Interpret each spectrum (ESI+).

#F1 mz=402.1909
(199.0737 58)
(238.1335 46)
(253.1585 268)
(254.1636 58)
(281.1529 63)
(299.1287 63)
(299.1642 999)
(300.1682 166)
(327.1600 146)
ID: The ion is C22H28NO6+. RT = 4.4 min.
Assigned peaks: 327.1600 C20H23O4+ (C2H5NO2 lost); 299.1642 C19H23O3+; 299.1287 C18H19O4+; 281.1529 C19H21O2+; 253.1585 C18H21O+

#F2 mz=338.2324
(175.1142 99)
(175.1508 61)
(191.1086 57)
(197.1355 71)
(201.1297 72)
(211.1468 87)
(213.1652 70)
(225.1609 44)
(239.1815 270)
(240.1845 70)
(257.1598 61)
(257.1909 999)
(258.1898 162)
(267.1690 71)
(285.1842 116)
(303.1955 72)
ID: The ion is C19H32NO4+. RT = 4.4 min.
Assigned peaks: 303.1955 C19H27O3+ (H2O + NH3 lost); 285.1842 C19H25O2+ (2 H2O + NH3 lost); 257.1909 C18H25O+ (CH7NO3 lost)

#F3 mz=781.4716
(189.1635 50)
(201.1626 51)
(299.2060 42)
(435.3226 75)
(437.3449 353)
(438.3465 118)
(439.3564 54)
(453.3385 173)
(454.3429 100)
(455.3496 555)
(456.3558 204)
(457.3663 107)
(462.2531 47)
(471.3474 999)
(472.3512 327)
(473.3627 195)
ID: Likely formula C42H68O13 ([M+H]+, ion C42H69O13+). RT = 4.7 min.
Assigned peaks: 473.3627 C30H49O4+; 471.3474 C30H47O4+; 457.3663 C30H49O3+; 455.3496 C30H47O3+; 454.3429 C30H46O3+•; 439.3564 C30H47O2+; 437.3449 C23H49O7+; 189.1635 C14H21+

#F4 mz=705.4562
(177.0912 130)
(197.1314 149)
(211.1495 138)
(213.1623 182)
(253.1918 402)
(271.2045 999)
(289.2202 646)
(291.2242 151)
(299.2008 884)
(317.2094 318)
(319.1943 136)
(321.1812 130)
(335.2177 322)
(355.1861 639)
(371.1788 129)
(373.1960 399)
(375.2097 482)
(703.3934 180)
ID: The ion is C40H65O10+. RT = 4.8 min.
Assigned peaks: 375.2097 C29H27+; 373.1960 C29H25+; 371.1788 C29H23+; 317.2094 C20H29O3+; 299.2008 C20H27O2+; 271.2045 C19H27O+; 197.1314 C15H17+; 177.0912 C11H13O2+

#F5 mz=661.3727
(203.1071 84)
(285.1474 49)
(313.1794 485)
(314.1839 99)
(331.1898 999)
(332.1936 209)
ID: The ion is C40H53O8+. RT = 4.9 min.
Assigned peaks: 331.1898 C20H27O4+; 313.1794 C20H25O3+; 285.1474 C18H21O3+; 203.1071 C13H15O2+

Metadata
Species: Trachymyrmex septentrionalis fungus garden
MS platform: maXis
Extract: dichloromethane/methanol
Material: fungus garden
Method: C18 reversed phase, ESI, maXis Q-TOF
Title: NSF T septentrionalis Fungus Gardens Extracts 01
